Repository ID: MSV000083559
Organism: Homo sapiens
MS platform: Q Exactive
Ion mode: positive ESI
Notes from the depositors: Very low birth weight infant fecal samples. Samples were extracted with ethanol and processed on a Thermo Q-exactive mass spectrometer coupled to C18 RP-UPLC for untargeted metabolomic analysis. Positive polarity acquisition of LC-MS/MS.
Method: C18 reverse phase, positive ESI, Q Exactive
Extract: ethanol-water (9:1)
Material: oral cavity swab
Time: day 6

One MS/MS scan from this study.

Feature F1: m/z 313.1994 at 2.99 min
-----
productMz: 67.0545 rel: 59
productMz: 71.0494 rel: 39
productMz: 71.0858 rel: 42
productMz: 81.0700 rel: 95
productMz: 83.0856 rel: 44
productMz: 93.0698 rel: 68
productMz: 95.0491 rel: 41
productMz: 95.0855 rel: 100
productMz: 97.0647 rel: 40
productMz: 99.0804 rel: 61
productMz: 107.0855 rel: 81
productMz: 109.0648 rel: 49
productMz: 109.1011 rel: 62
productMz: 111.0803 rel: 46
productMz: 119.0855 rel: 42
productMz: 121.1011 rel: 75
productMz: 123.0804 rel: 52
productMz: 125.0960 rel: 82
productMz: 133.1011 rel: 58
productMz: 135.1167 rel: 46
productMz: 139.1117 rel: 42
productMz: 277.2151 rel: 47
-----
Ion formula C17H29O5+; adduct and structure open. Another ion of the same compound would help confirm this. Estimated probability 0.96.
Assigned peaks: 67.0545 C5H7+; 71.0494 C4H7O+; 71.0858 C5H11+; 81.0700 C6H9+; 83.0856 C6H11+; 93.0698 C7H9+; 95.0491 C6H7O+; 95.0855 C7H11+; 97.0647 C6H9O+; 99.0804 C6H11O+; 107.0855 C8H11+; 109.0648 C7H9O+; 109.1011 C8H13+; 111.0803 C7H11O+; 119.0855 C9H11+; 135.1167 C10H15+; 139.1117 C9H15O+
